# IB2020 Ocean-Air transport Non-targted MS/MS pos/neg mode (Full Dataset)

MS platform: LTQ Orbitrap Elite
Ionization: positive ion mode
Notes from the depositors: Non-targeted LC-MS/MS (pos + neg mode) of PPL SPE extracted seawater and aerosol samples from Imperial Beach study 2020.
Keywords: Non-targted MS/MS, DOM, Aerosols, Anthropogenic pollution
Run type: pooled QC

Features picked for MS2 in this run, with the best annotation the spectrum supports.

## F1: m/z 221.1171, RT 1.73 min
221.1154:1.00 (precursor); 203.1433:0.02; 203.1056:0.12 (C13H15O2+ (H2O lost)); 203.0694:0.05; 193.1216:0.07 (C12H17O2+ (CO lost)); 193.0852:0.02 (C11H13O3+ (C2H4 lost)); 189.0917:0.01; 189.0548:0.02; 179.1058:0.25 (C11H15O2+ (C2H2O lost)); 179.0702:0.02 (C10H11O3+ (C3H6 lost)); 175.1106:0.06 (C12H15O+ (CH2O2 lost)); 175.0753:0.03 (C11H11O2+ (C2H6O lost)); 165.0540:0.30 (C9H9O3+ (C4H8 lost)); 161.1320:0.02; 161.0951:0.06 (C11H13O+ (C2H4O2 lost)); 161.0591:0.02 (C10H9O2+ (C3H8O lost)); 157.1023:0.01; 151.0755:0.02 (C9H11O2+ (C4H6O lost)); 147.1160:0.02 (C11H15+ (C2H2O3 lost)); 147.0803:0.01; 137.0961:0.02 (C9H13O+ (C4H4O2 lost)); 137.0597:0.02 (C8H9O2+ (C5H8O lost)); 133.1009:0.03 (C10H13+ (C3H4O3 lost)); 125.9116:0.01; 119.0850:0.02 (C9H11+); 112.9803:0.02; 77.9458:0.01; 59.9425:0.01
-> Ion formula C13H17O3+; adduct and structure open. Confidence 1.00.

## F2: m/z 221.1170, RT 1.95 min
221.1155:1.00 (precursor); 211.0534:0.01; 203.1056:0.11 (C13H15O2+ (H2O lost)); 203.0696:0.03; 193.1217:0.04 (C12H17O2+ (CO lost)); 186.0885:0.02; 179.1060:0.28 (C11H15O2+ (C2H2O lost)); 177.0899:0.02 (C11H13O2+ (C2H4O lost)); 175.1633:0.01; 175.1109:0.05 (C12H15O+ (CH2O2 lost)); 175.0752:0.02 (C11H11O2+ (C2H6O lost)); 165.0907:0.02 (C10H13O2+ (C3H4O lost)); 165.0540:0.36 (C9H9O3+ (C4H8 lost)); 161.1325:0.03; 161.0956:0.08 (C11H13O+ (C2H4O2 lost)); 161.0710:0.01; 161.0588:0.04 (C10H9O2+ (C3H8O lost)); 151.0744:0.02 (C9H11O2+ (C4H6O lost)); 147.1170:0.02 (C11H15+ (C2H2O3 lost)); 147.0795:0.03 (C10H11O+ (C3H6O2 lost)); 147.0446:0.01; 137.0594:0.03 (C8H9O2+ (C5H8O lost)); 133.1006:0.03 (C10H13+ (C3H4O3 lost)); 119.0845:0.02 (C9H11+); 84.1067:0.01; 79.9269:0.01; 57.0697:0.01; 55.9804:0.01
-> Ion formula C13H17O3+; adduct and structure open. Confidence 1.00.

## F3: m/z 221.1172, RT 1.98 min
221.1154:1.00 (precursor); 203.1059:0.12 (C13H15O2+ (H2O lost)); 203.0700:0.04; 193.1219:0.04 (C12H17O2+ (CO lost)); 193.1002:0.01; 193.0852:0.03 (C11H13O3+ (C2H4 lost)); 179.1059:0.27 (C11H15O2+ (C2H2O lost)); 179.0707:0.02; 177.0904:0.01; 175.1113:0.08 (C12H15O+ (CH2O2 lost)); 175.0748:0.02 (C11H11O2+ (C2H6O lost)); 165.0539:0.31 (C9H9O3+ (C4H8 lost)); 163.0754:0.01; 161.1759:0.02; 161.0954:0.06 (C11H13O+ (C2H4O2 lost)); 161.0594:0.03 (C10H9O2+ (C3H8O lost)); 147.0805:0.01; 137.0955:0.01 (C9H13O+ (C4H4O2 lost)); 137.0593:0.04 (C8H9O2+ (C5H8O lost)); 133.1011:0.02 (C10H13+ (C3H4O3 lost)); 125.8778:0.01; 90.9765:0.01; 81.0694:0.01; 71.0360:0.01; 64.9266:0.01; 57.0130:0.01; 55.0224:0.01; 51.9400:0.01
-> Ion formula C13H17O3+; adduct and structure open. Confidence 1.00.

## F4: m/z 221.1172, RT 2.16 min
221.1154:1.00 (precursor); 203.1422:0.03; 203.1058:0.13 (C13H15O2+ (H2O lost)); 203.0700:0.04; 193.1210:0.05 (C12H17O2+ (CO lost)); 193.0857:0.03 (C11H13O3+ (C2H4 lost)); 189.0894:0.02 (C12H13O2+ (CH4O lost)); 189.0541:0.02; 186.0894:0.02; 179.1058:0.27 (C11H15O2+ (C2H2O lost)); 175.1106:0.05 (C12H15O+ (CH2O2 lost)); 175.0743:0.02 (C11H11O2+ (C2H6O lost)); 165.0540:0.30 (C9H9O3+ (C4H8 lost)); 163.0745:0.01 (C10H11O2+ (C3H6O lost)); 161.1322:0.03; 161.0953:0.07 (C11H13O+ (C2H4O2 lost)); 161.0591:0.02 (C10H9O2+ (C3H8O lost)); 148.9211:0.01; 147.1169:0.02 (C11H15+ (C2H2O3 lost)); 147.0802:0.01 (C10H11O+ (C3H6O2 lost)); 137.0593:0.02 (C8H9O2+ (C5H8O lost)); 133.1008:0.03 (C10H13+ (C3H4O3 lost)); 124.1556:0.01; 90.0304:0.01; 81.9867:0.01; 57.0697:0.01 (C4H9+); 54.0775:0.01
-> Ion formula C13H17O3+; adduct and structure open. Confidence 1.00.

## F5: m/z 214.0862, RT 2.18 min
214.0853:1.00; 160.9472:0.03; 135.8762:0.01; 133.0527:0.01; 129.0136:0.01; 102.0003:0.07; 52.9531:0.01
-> No confident match or formula.

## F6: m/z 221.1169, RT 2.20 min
221.1152:1.00 (precursor); 203.1053:0.10 (C13H15O2+ (H2O lost)); 203.0695:0.03; 193.1217:0.04 (C12H17O2+ (CO lost)); 186.0897:0.02; 179.1057:0.27 (C11H15O2+ (C2H2O lost)); 179.0690:0.02 (C10H11O3+ (C3H6 lost)); 175.1478:0.02; 175.1108:0.07 (C12H15O+ (CH2O2 lost)); 175.0747:0.03 (C11H11O2+ (C2H6O lost)); 170.8397:0.01; 165.0539:0.29 (C9H9O3+ (C4H8 lost)); 163.0750:0.01 (C10H11O2+ (C3H6O lost)); 161.1322:0.02; 161.0951:0.07 (C11H13O+ (C2H4O2 lost)); 161.0592:0.02 (C10H9O2+ (C3H8O lost)); 151.0745:0.02 (C9H11O2+ (C4H6O lost)); 149.0958:0.01 (C10H13O+ (C3H4O2 lost)); 147.1162:0.02 (C11H15+ (C2H2O3 lost)); 137.0591:0.02 (C8H9O2+ (C5H8O lost)); 133.1004:0.02 (C10H13+ (C3H4O3 lost)); 87.0540:0.01; 72.0481:0.01; 64.0221:0.01; 54.0467:0.01
-> Ion formula C13H17O3+; adduct and structure open. Confidence 1.00.

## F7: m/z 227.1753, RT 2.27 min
227.1743:1.00 (precursor); 209.1641:0.18 (C12H21N2O+ (H2O lost)); 199.1103:0.01; 197.0123:0.01; 185.0965:0.01; 181.0428:0.01; 180.8990:0.01; 167.0701:0.01; 137.9089:0.01; 137.8369:0.01; 118.8421:0.01; 115.0359:0.01; 114.0905:0.03 (C6H12NO+); 100.1114:0.09 (C6H14N+); 96.0802:0.02 (C6H10N+); 84.0709:0.01; 57.9497:0.01
-> Ion C12H23N2O2+, likely [M+H]+ of C12H22N2O2; structure open. Confidence 0.91.
Structure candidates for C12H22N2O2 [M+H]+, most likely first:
1,8-diazacyclotetradeca-7,14-diene-7,14-diol, OC1=NCCCCCC(O)=NCCCCC1: 0.24
1,8-diazacyclotetradecane-2,7-dione, O=C1CCCCC(=O)NCCCCCCN1: 0.11
6-(3,4,5,6-tetrahydro-2H-azepin-7-ylamino)hexanoic acid, O=C(O)CCCCCNC1=NCCCCC1: 0.06
not listed: 0.59

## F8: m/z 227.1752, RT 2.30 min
227.1754:1.00 (precursor); 209.1639:0.21 (C12H21N2O+ (H2O lost)); 199.1125:0.02; 194.8057:0.01; 181.0849:0.01; 167.0699:0.02; 115.0363:0.02; 114.0907:0.02 (C6H12NO+); 101.9192:0.01; 100.1113:0.17 (C6H14N+); 96.0804:0.02 (C6H10N+)
-> Ion C12H23N2O2+, likely [M+H]+ of C12H22N2O2; structure open. Confidence 0.91.
Structure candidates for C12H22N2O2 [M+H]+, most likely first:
1,8-diazacyclotetradeca-7,14-diene-7,14-diol, OC1=NCCCCCC(O)=NCCCCC1: 0.24
1,8-diazacyclotetradecane-2,7-dione, O=C1CCCCC(=O)NCCCCCCN1: 0.11
6-(3,4,5,6-tetrahydro-2H-azepin-7-ylamino)hexanoic acid, O=C(O)CCCCCNC1=NCCCCC1: 0.06
not listed: 0.59

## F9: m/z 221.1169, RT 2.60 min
221.1153:1.00 (precursor); 203.1421:0.02; 203.1053:0.12 (C13H15O2+ (H2O lost)); 203.0694:0.03; 193.1215:0.03 (C12H17O2+ (CO lost)); 193.0846:0.02 (C11H13O3+ (C2H4 lost)); 189.0532:0.02; 179.1058:0.28 (C11H15O2+ (C2H2O lost)); 179.0830:0.02; 179.0683:0.02; 177.0880:0.01; 175.1112:0.06 (C12H15O+ (CH2O2 lost)); 175.0745:0.04 (C11H11O2+ (C2H6O lost)); 165.0539:0.31 (C9H9O3+ (C4H8 lost)); 163.0748:0.02 (C10H11O2+ (C3H6O lost)); 161.1315:0.02; 161.0959:0.05 (C11H13O+ (C2H4O2 lost)); 161.0588:0.02 (C10H9O2+ (C3H8O lost)); 159.1158:0.01 (C12H15+ (CH2O3 lost)); 151.0741:0.02 (C9H11O2+ (C4H6O lost)); 147.1159:0.02 (C11H15+ (C2H2O3 lost)); 147.0796:0.03 (C10H11O+ (C3H6O2 lost)); 137.0594:0.04 (C8H9O2+ (C5H8O lost)); 133.1006:0.03 (C10H13+ (C3H4O3 lost)); 129.9979:0.01; 103.9722:0.01; 85.9099:0.01; 68.8971:0.01
-> Ion formula C13H17O3+; adduct and structure open. Confidence 1.00.

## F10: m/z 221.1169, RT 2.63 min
221.1152:1.00 (precursor); 203.1434:0.03; 203.1053:0.09 (C13H15O2+ (H2O lost)); 203.0695:0.05; 193.1216:0.05 (C12H17O2+ (CO lost)); 193.0989:0.02; 193.0845:0.05 (C11H13O3+ (C2H4 lost)); 179.1055:0.28 (C11H15O2+ (C2H2O lost)); 179.0690:0.02 (C10H11O3+ (C3H6 lost)); 175.1113:0.07 (C12H15O+ (CH2O2 lost)); 165.0537:0.34 (C9H9O3+ (C4H8 lost)); 163.0739:0.03 (C10H11O2+ (C3H6O lost)); 161.1319:0.03; 161.0954:0.07 (C11H13O+ (C2H4O2 lost)); 161.0587:0.02 (C10H9O2+ (C3H8O lost)); 151.1564:0.02; 147.1166:0.02 (C11H15+ (C2H2O3 lost)); 147.0790:0.03 (C10H11O+ (C3H6O2 lost)); 139.9364:0.01; 137.0593:0.03 (C8H9O2+ (C5H8O lost)); 133.1000:0.02 (C10H13+ (C3H4O3 lost)); 133.0630:0.03; 105.0693:0.01 (C8H9+); 85.0642:0.01 (C5H9O+); 54.9675:0.01
-> Ion formula C13H17O3+; adduct and structure open. Confidence 1.00.

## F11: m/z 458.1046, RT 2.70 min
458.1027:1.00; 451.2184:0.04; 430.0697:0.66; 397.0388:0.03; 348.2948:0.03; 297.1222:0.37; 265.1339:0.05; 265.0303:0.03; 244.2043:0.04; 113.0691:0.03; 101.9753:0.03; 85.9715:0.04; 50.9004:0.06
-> Unassigned.

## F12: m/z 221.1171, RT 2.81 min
221.1151:1.00 (precursor); 215.9074:0.01; 203.1425:0.02; 203.1053:0.13 (C13H15O2+ (H2O lost)); 203.0691:0.04; 193.1211:0.05 (C12H17O2+ (CO lost)); 179.1061:0.26 (C11H15O2+ (C2H2O lost)); 175.1110:0.09 (C12H15O+ (CH2O2 lost)); 175.0747:0.03 (C11H11O2+ (C2H6O lost)); 172.0859:0.01; 165.0539:0.31 (C9H9O3+ (C4H8 lost)); 163.1115:0.02 (C11H15O+ (C2H2O2 lost)); 163.0752:0.02 (C10H11O2+ (C3H6O lost)); 161.1304:0.03; 161.0953:0.07 (C11H13O+ (C2H4O2 lost)); 161.0584:0.02 (C10H9O2+ (C3H8O lost)); 151.0741:0.02 (C9H11O2+ (C4H6O lost)); 147.0803:0.03 (C10H11O+ (C3H6O2 lost)); 137.0585:0.03 (C8H9O2+ (C5H8O lost)); 133.1008:0.02 (C10H13+ (C3H4O3 lost)); 117.9894:0.01; 95.0969:0.01; 90.9762:0.02; 76.8889:0.01; 56.0275:0.01
-> Ion formula C13H17O3+; adduct and structure open. Confidence 1.00.

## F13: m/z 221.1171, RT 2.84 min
221.1155:1.00 (precursor); 215.0469:0.02; 203.1410:0.02; 203.1049:0.12 (C13H15O2+ (H2O lost)); 203.0689:0.03; 193.1211:0.05 (C12H17O2+ (CO lost)); 193.0844:0.03 (C11H13O3+ (C2H4 lost)); 179.1059:0.25 (C11H15O2+ (C2H2O lost)); 178.1347:0.02; 175.1470:0.02; 175.1108:0.07 (C12H15O+ (CH2O2 lost)); 175.0744:0.03 (C11H11O2+ (C2H6O lost)); 166.8867:0.01; 165.0899:0.03 (C10H13O2+ (C3H4O lost)); 165.0540:0.33 (C9H9O3+ (C4H8 lost)); 161.1315:0.03; 161.0958:0.06 (C11H13O+ (C2H4O2 lost)); 161.0586:0.03 (C10H9O2+ (C3H8O lost)); 159.1157:0.02 (C12H15+ (CH2O3 lost)); 147.0792:0.02 (C10H11O+ (C3H6O2 lost)); 147.0430:0.02 (C9H7O2+ (C4H10O lost)); 137.0592:0.03 (C8H9O2+ (C5H8O lost)); 135.0809:0.02; 120.9802:0.01; 93.9656:0.01; 83.0921:0.01; 61.9392:0.01
-> Ion formula C13H17O3+; adduct and structure open. Confidence 1.00.

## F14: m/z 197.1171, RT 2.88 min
197.1168:1.00 (precursor); 187.0535:0.02; 179.1058:0.57 (C11H15O2+ (H2O lost)); 179.0703:0.06; 169.0999:0.04; 169.0648:0.03; 165.1824:0.02; 165.0543:0.03; 161.0951:0.11 (C11H13O+ (2 H2O lost)); 151.1111:0.04 (C10H15O+ (CH2O2 lost)); 151.0753:0.02 (C9H11O2+ (C2H6O lost)); 149.8263:0.02; 141.0689:0.02; 137.0957:0.06 (C9H13O+ (C2H4O2 lost)); 137.0594:0.04 (C8H9O2+ (C3H8O lost)); 135.1160:0.22 (C10H15+ (CH2O3 lost)); 133.1005:0.07 (C10H13+ (CH2O2 + H2O lost)); 125.0949:0.02; 123.0808:0.02; 107.0851:0.09 (C8H11+ (C3H6O3 lost)); 90.0680:0.02; 89.9606:0.02; 70.9346:0.02; 58.9782:0.02
-> Level 3: C11H16O3 | [M+H]+ | Loliolide or isomer | CC1(C)CC(O)CC2(C)OC(=O)C=C12

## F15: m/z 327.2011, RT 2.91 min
298.2394:0.05; 184.9034:0.05; 177.1104:0.04 (C8H17O4+); 174.9915:0.05; 133.0851:0.86 (C6H13O3+); 111.9413:0.06; 107.0699:0.07 (C4H11O3+); 98.9838:0.11; 94.0841:0.05; 89.0591:1.00 (C4H9O2+); 85.0244:0.05; 69.9061:0.04; 69.0873:0.04
-> heptaethylene glycol, OCCOCCOCCOCCOCCOCCOCCO or a close isomer (C14H30O8, [M+H]+). Confidence 0.92.
Structure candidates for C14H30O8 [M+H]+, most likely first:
heptaethylene glycol, OCCOCCOCCOCCOCCOCCOCCO: 0.47
not listed: 0.53

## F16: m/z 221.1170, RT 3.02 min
221.1152:1.00 (precursor); 207.7959:0.02; 207.0649:0.03; 203.1057:0.13 (C13H15O2+ (H2O lost)); 203.0699:0.04; 193.1217:0.05 (C12H17O2+ (CO lost)); 193.0861:0.04; 188.0716:0.02; 179.1058:0.25 (C11H15O2+ (C2H2O lost)); 179.0695:0.02 (C10H11O3+ (C3H6 lost)); 175.1479:0.03; 175.1112:0.07 (C12H15O+ (CH2O2 lost)); 175.0747:0.03 (C11H11O2+ (C2H6O lost)); 166.9790:0.02; 165.0538:0.34 (C9H9O3+ (C4H8 lost)); 161.0954:0.06 (C11H13O+ (C2H4O2 lost)); 161.0591:0.05 (C10H9O2+ (C3H8O lost)); 155.0880:0.02; 147.1167:0.02 (C11H15+ (C2H2O3 lost)); 140.1629:0.02; 137.9134:0.02; 137.0594:0.04 (C8H9O2+ (C5H8O lost)); 133.1007:0.02 (C10H13+ (C3H4O3 lost)); 127.9804:0.02; 120.9811:0.02; 107.1079:0.01; 106.1120:0.01; 84.0022:0.02
-> Ion formula C13H17O3+; adduct and structure open. Confidence 1.00.

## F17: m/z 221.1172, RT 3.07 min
221.1153:1.00 (precursor); 203.9568:0.02; 203.1423:0.02; 203.1054:0.12 (C13H15O2+ (H2O lost)); 203.0694:0.04; 193.1213:0.05 (C12H17O2+ (CO lost)); 193.0851:0.06 (C11H13O3+ (C2H4 lost)); 189.0910:0.02 (C12H13O2+ (CH4O lost)); 189.0534:0.03; 179.1059:0.30 (C11H15O2+ (C2H2O lost)); 177.0905:0.03 (C11H13O2+ (C2H4O lost)); 175.1113:0.06 (C12H15O+ (CH2O2 lost)); 175.0741:0.03 (C11H11O2+ (C2H6O lost)); 165.0540:0.32 (C9H9O3+ (C4H8 lost)); 163.0737:0.02 (C10H11O2+ (C3H6O lost)); 161.0953:0.09 (C11H13O+ (C2H4O2 lost)); 161.0588:0.04 (C10H9O2+ (C3H8O lost)); 154.8747:0.02; 151.1103:0.02 (C10H15O+ (C3H2O2 lost)); 151.0757:0.02; 147.0795:0.02 (C10H11O+ (C3H6O2 lost)); 137.0596:0.03 (C8H9O2+ (C5H8O lost)); 133.1009:0.03 (C10H13+ (C3H4O3 lost)); 133.0642:0.02 (C9H9O+ (C4H8O2 lost)); 119.0854:0.03 (C9H11+); 113.0588:0.02 (C6H9O2+); 107.0845:0.02 (C8H11+); 82.9163:0.02
-> Ion formula C13H17O3+; adduct and structure open. Confidence 1.00.

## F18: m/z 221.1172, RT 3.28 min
221.1152:1.00 (precursor); 203.1050:0.12 (C13H15O2+ (H2O lost)); 193.1219:0.04 (C12H17O2+ (CO lost)); 193.0986:0.02; 193.0849:0.03 (C11H13O3+ (C2H4 lost)); 179.1058:0.28 (C11H15O2+ (C2H2O lost)); 179.0696:0.03 (C10H11O3+ (C3H6 lost)); 175.1111:0.07 (C12H15O+ (CH2O2 lost)); 175.0746:0.03 (C11H11O2+ (C2H6O lost)); 165.0538:0.32 (C9H9O3+ (C4H8 lost)); 163.0747:0.03 (C10H11O2+ (C3H6O lost)); 161.1320:0.03; 161.0951:0.07 (C11H13O+ (C2H4O2 lost)); 161.0589:0.03 (C10H9O2+ (C3H8O lost)); 137.0589:0.02 (C8H9O2+ (C5H8O lost)); 133.1000:0.03 (C10H13+ (C3H4O3 lost)); 119.0848:0.03 (C9H11+); 114.0600:0.02; 103.1361:0.01; 91.0747:0.01 (C4H11O2+); 90.9759:0.04; 69.8938:0.02; 61.0450:0.02
-> Ion formula C13H17O3+; adduct and structure open. Confidence 1.00.

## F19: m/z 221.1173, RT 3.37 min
221.1152:1.00 (precursor); 203.1418:0.03; 203.1055:0.11 (C13H15O2+ (H2O lost)); 203.0702:0.04; 197.0422:0.02; 193.1217:0.05 (C12H17O2+ (CO lost)); 193.0854:0.04 (C11H13O3+ (C2H4 lost)); 187.8911:0.02; 179.1057:0.26 (C11H15O2+ (C2H2O lost)); 179.0704:0.03; 175.1106:0.09 (C12H15O+ (CH2O2 lost)); 175.0748:0.02 (C11H11O2+ (C2H6O lost)); 165.0539:0.37 (C9H9O3+ (C4H8 lost)); 161.0957:0.09 (C11H13O+ (C2H4O2 lost)); 147.0801:0.04 (C10H11O+ (C3H6O2 lost)); 137.0598:0.03 (C8H9O2+ (C5H8O lost)); 135.0575:0.02; 133.1013:0.04 (C10H13+ (C3H4O3 lost)); 133.0642:0.02 (C9H9O+ (C4H8O2 lost)); 103.1259:0.02; 96.9365:0.02; 96.9305:0.02; 68.9555:0.02
-> Ion formula C13H17O3+; adduct and structure open. Confidence 1.00.

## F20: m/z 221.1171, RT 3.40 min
221.1151:1.00 (precursor); 218.0288:0.02; 203.1417:0.03; 203.1060:0.12 (C13H15O2+ (H2O lost)); 203.0697:0.04; 193.1214:0.05 (C12H17O2+ (CO lost)); 193.0847:0.03 (C11H13O3+ (C2H4 lost)); 189.0534:0.02; 179.1401:0.02; 179.1058:0.24 (C11H15O2+ (C2H2O lost)); 175.1470:0.03; 175.1106:0.05 (C12H15O+ (CH2O2 lost)); 175.0745:0.03 (C11H11O2+ (C2H6O lost)); 169.8836:0.02; 165.0539:0.30 (C9H9O3+ (C4H8 lost)); 161.0953:0.07 (C11H13O+ (C2H4O2 lost)); 161.0587:0.03 (C10H9O2+ (C3H8O lost)); 147.0791:0.02 (C10H11O+ (C3H6O2 lost)); 138.9160:0.02; 137.0591:0.03 (C8H9O2+ (C5H8O lost)); 133.1001:0.03 (C10H13+ (C3H4O3 lost)); 124.9541:0.02; 90.1026:0.02; 66.0411:0.01; 57.0698:0.02 (C4H9+)
-> Ion formula C13H17O3+; adduct and structure open. Confidence 1.00.
